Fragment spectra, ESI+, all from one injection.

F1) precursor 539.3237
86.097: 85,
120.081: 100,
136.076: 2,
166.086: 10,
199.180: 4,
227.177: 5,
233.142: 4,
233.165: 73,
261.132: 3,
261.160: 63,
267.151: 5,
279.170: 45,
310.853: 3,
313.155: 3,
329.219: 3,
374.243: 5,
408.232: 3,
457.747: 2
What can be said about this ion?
Likely formula C30H42N4O5 ([M+H]+, ion C30H43N4O5+). Estimated probability 0.98. Elutes at 5.7 min.
Assigned peaks: 86.097 = C5H12N+; 120.081 = C8H10N+; 166.086 = C9H12NO2+; 199.180 = C11H23N2O+; 233.165 = C14H21N2O+; 261.160 = C15H21N2O2+; 267.151 = C17H19N2O+; 279.170 = C15H23N2O3+; 374.243 = C21H32N3O3+ loss of C9H11NO2

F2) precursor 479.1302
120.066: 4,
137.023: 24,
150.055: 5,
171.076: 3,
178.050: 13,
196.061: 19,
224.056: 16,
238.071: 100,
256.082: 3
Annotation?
Composition C21H23N2O11+; not identified further. Class: Peptidomimetics. Estimated probability 1.00. Elutes at 5.7 min.
Assigned peaks: 137.023 = C7H5O3+; 150.055 = C8H8NO2+; 178.050 = C9H8NO3+; 196.061 = C9H10NO4+; 224.056 = C10H10NO5+; 238.071 = C11H12NO5+

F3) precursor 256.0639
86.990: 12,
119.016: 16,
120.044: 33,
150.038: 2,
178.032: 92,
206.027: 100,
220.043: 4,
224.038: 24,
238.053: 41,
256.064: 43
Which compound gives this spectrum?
Likely formula C11H13NO4S ([M+H]+, ion C11H14NO4S+). Estimated probability 0.98. Elutes at 5.7 min.
Assigned peaks: 86.990 = C3H3OS+ loss of C8H11NO3; 119.016 = C4H7O2S+ loss of C7H7NO2; 120.044 = C7H6NO+ loss of C4H8O3S; 178.032 = C9H8NOS+ loss of C2H6O3; 206.027 = C10H8NO2S+ loss of CH6O2; 224.038 = C10H10NO3S+ loss of CH4O; 238.053 = C11H12NO3S+ loss of H2O; 256.064 = C11H14NO4S+ (precursor)

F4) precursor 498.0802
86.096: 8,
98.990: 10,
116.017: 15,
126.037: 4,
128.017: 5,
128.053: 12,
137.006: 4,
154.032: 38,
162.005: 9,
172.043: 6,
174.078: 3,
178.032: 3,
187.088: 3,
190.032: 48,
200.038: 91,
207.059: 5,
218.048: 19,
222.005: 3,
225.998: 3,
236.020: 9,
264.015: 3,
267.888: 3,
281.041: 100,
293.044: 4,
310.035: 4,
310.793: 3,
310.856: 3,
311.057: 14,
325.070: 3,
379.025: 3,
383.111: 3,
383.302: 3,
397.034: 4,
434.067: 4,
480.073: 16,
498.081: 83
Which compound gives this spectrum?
The ion is best explained as C21H17FN7O3S2+. Elutes at 5.7 min.
Assigned peaks: 98.990 = C4H3OS+; 116.017 = C4H6NOS+; 128.053 = C6H10NS+; 154.032 = C7H8NOS+; 190.032 = C10H8NOS+; 207.059 = C10H11N2OS+; 480.073 = C21H15FN7O2S2+ loss of H2O; 498.081 = C21H17FN7O3S2+ (precursor)

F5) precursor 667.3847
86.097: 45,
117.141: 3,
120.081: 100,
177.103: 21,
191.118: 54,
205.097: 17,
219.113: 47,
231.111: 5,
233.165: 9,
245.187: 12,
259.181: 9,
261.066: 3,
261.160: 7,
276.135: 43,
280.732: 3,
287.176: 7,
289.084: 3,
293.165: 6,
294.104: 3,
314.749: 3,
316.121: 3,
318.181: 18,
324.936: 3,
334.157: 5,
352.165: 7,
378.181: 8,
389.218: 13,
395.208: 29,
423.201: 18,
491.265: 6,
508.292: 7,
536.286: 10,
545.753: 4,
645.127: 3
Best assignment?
Likely formula C35H50N6O7 ([M+H]+, ion C35H51N6O7+). Estimated probability 0.95. Elutes at 5.8 min.
Assigned peaks: 86.097 = C5H12N+; 120.081 = C8H10N+; 177.103 = C10H13N2O+; 191.118 = C11H15N2O+; 205.097 = C11H13N2O2+; 219.113 = C12H15N2O2+; 233.165 = C14H21N2O+; 245.187 = C12H25N2O3+; 259.181 = C16H23N2O+; 261.160 = C15H21N2O2+; 276.135 = C14H18N3O3+; 287.176 = C17H23N2O2+; 293.165 = C19H21N2O+; 318.181 = C17H24N3O3+; 352.165 = C20H22N3O3+; 378.181 = C22H24N3O3+; 389.218 = C20H29N4O4+; 491.265 = C28H35N4O4+ loss of C7H16N2O3; 508.292 = C28H38N5O4+ loss of C7H13NO3; 536.286 = C29H38N5O5+ loss of C6H13NO2

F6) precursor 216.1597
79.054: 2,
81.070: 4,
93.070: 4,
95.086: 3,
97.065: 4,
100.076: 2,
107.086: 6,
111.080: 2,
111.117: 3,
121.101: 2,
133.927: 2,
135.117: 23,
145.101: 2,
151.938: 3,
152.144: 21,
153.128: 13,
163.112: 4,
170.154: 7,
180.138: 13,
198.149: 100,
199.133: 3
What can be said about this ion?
Likely formula C11H21NO3 ([M+H]+, ion C11H22NO3+). Estimated probability 1.00. Elutes at 5.8 min.
Assigned peaks: 97.065 = C6H9O+ loss of C5H13NO2; 107.086 = C8H11+ loss of C3H11NO3; 135.117 = C10H15+ loss of CH7NO3; 152.144 = C10H18N+ loss of CH2O2 + H2O; 153.128 = C10H17O+ loss of CH5NO2; 163.112 = C11H15O+ loss of 2 H2O + NH3; 170.154 = C10H20NO+ loss of CH2O2; 180.138 = C11H18NO+ loss of 2 H2O; 198.149 = C11H20NO2+ loss of H2O
Structure candidates for C11H21NO3 [M+H]+, most likely first: 11-amino-11-oxoundecanoic acid, NC(=O)CCCCCCCCCC(=O)O (in silico) 19%; 11-amino-2-oxoundecanoic acid, NCCCCCCCCCC(=O)C(=O)O 3%; not listed 78%

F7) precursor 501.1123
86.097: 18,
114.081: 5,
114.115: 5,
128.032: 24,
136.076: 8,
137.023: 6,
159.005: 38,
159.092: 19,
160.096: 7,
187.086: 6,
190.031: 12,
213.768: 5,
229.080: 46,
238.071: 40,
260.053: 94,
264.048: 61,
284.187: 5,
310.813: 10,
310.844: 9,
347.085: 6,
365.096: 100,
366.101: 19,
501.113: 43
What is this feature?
Likely formula C21H22N2O11 ([M+Na]+, ion C21H22N2NaO11+). Another ion of the same compound would help confirm this. Estimated probability 0.92. Elutes at 5.8 min.
Assigned peaks: 86.097 = C5H12N+; 128.032 = C3H7NNaO3+; 136.076 = C8H10NO+; 137.023 = C7H5O3+; 159.005 = C7H4NaO3+; 159.092 = C10H11N2+; 187.086 = C11H11N2O+; 229.080 = C7H14N2NaO5+; 238.071 = C11H12NO5+; 260.053 = C11H11NNaO5+; 264.048 = C10H11NNaO6+; 347.085 = C14H16N2NaO7+ loss of C7H6O4; 365.096 = C14H18N2NaO8+ loss of C7H4O3; 501.113 = C21H22N2NaO11+ (precursor)

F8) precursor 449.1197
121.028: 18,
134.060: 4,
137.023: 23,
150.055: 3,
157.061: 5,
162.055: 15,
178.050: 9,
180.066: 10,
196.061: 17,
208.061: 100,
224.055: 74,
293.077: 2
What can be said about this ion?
Likely formula C20H20N2O10 ([M+H]+, ion C20H21N2O10+). Estimated probability 0.98. Elutes at 5.8 min.
Assigned peaks: 121.028 = C7H5O2+; 134.060 = C8H8NO+; 137.023 = C7H5O3+; 157.061 = C6H9N2O3+; 162.055 = C9H8NO2+; 178.050 = C9H8NO3+; 180.066 = C9H10NO3+; 196.061 = C9H10NO4+; 208.061 = C10H10NO4+; 224.055 = C10H10NO5+

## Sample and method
Sample origin: Escherichia coli
Instrument: Q Exactive
Preparation in this study: Culture extracts and standards analysed by LC-MS on a Q Exactive, native mode or chelomics mode with post-column metal (Fe, Cu, Zn) addition.
Sample metadata: method: chelomics with zinc; strain: Nissle; material: culture extract; treatment: domoic acid
Project: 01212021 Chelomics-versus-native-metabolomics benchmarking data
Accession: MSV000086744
